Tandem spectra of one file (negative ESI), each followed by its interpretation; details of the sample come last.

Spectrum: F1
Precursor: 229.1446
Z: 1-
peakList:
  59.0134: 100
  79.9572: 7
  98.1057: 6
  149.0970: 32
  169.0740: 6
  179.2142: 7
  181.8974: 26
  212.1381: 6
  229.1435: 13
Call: Likely formula C12H22O4 ([M-H]-, ion C12H21O4-).

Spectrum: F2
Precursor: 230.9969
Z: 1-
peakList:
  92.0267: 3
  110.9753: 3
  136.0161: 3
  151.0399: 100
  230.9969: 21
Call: Likely formula C8H8O6S ([M-H]-, ion C8H7O6S-).
Possible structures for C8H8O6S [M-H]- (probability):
- methyl-4-hydroxybenzoate O-sulfate, COC(=O)c1ccc(OS(=O)(=O)O)cc1 (0.49)
- Vanillin-4-sulfate, COc1cc(C=O)ccc1OS(=O)(=O)O (0.04)
- COC(=O)c1cccc(OS(=O)(=O)O)c1 (in silico) (0.03)
- not listed (0.44)

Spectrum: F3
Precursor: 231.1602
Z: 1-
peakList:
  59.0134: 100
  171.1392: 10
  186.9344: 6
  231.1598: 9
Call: Assigned ions: 171.1392 C10H19O2-, 59.0134 C2H3O2-. Ion formula C12H23O4-; adduct and structure open.

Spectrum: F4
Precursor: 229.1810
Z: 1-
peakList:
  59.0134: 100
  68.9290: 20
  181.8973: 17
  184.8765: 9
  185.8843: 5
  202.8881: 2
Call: Likely formula C13H26O3 ([M-H]-, ion C13H25O3-).
Possible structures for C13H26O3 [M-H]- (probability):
- 3-Hydroxytridecanoic acid, CCCCCCCCCCC(O)CC(=O)O (0.22)
- not listed (0.78)

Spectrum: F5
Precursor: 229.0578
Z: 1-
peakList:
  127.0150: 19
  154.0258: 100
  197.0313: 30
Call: Fragments: 197.0313 C6H5N4O4-, 154.0258 C5H4N3O3-, 127.0150 C4H3N2O3-. Likely formula C7H10N4O5 ([M-H]-, ion C7H9N4O5-).
Possible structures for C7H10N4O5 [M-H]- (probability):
- 4,5-dimethoxy-7,9-dihydro-3H-purine-2,6,8-trione, COC12NC(=O)NC(=O)C1(OC)NC(=O)N2 (0.36)
- (5-methoxy-1-methyl-2,4,6-trioxo-1,3-diazinan-5-yl)urea, COC1(NC(N)=O)C(=O)NC(=O)N(C)C1=O (0.04)
- 1-(5-methoxy-2,4,6-trioxo-1,3-diazinan-5-yl)-3-methylurea, CNC(=O)NC1(OC)C(=O)NC(=O)NC1=O (0.03)
- not listed (0.57)

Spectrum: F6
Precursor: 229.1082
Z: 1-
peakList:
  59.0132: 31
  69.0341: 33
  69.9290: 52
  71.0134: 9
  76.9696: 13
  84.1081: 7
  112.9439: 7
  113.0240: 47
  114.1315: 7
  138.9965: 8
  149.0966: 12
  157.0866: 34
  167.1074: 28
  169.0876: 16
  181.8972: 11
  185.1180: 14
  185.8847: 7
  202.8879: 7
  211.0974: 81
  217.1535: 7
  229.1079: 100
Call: Fragment formulas: 211.0974 C11H15O4-, 113.0240 C5H5O3-. Ion formula C11H17O5-; adduct and structure open.

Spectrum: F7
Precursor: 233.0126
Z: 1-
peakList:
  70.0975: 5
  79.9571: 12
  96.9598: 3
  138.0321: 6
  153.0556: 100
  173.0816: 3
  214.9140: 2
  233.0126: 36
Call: Likely formula C8H10O6S ([M-H]-, ion C8H9O6S-). Class: Organic sulfuric acids and derivatives.
Possible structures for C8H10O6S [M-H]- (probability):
- (2,6-dimethoxyphenyl)oxidanesulfonic acid, COc1cccc(OC)c1OS(=O)(=O)O (0.19)
- (2,3-dimethoxyphenyl) hydrogen sulfate, COc1cccc(OS(=O)(=O)O)c1OC (0.10)
- not listed (0.71)

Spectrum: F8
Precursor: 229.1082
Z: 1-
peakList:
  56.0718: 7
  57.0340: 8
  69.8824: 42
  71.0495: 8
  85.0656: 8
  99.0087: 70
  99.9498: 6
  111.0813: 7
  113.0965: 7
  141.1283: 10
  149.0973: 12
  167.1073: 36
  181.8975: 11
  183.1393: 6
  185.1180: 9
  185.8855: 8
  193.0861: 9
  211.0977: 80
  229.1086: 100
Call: Main product ions: 211.0977 C11H15O4-, 99.0087 C4H3O3-. Likely formula C11H18O5 ([M-H]-, ion C11H17O5-).
Possible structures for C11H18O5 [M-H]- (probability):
- 4-oxoundecanedioic acid, O=C(O)CCCCCCC(=O)CCC(=O)O (in silico) (0.19)
- not listed (0.81)

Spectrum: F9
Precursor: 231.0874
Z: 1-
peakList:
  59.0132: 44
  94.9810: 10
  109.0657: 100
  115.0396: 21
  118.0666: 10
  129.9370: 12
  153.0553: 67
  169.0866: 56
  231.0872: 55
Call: Ion formula C10H15O6-; adduct and structure open.

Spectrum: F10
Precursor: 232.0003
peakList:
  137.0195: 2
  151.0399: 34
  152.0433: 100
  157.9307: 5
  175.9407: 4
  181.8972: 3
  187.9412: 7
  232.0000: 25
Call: Unassigned.

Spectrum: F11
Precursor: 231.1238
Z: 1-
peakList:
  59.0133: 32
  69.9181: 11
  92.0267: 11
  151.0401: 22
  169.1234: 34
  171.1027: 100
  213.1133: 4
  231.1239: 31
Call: Peaks explained: 171.1027 C9H15O3-, 169.1234 C10H17O2-, 151.0401 C8H7O3-, 59.0133 C2H3O2-. Ion formula C11H19O5-; adduct and structure open. Class: Hydroxy acids and derivatives.

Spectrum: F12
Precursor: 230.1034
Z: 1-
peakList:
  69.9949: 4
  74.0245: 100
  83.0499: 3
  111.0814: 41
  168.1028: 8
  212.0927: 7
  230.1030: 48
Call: Assigned ions: 212.0927 C10H14NO4-, 168.1028 C9H14NO2-, 111.0814 C7H11O-, 74.0245 C2H4NO2-. C10H17NO5, seen as [M-H]-. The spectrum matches Suberyl glycine, O=C(O)CCCCCCC(=O)NCC(=O)O (MSI level 2). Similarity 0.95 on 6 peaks.
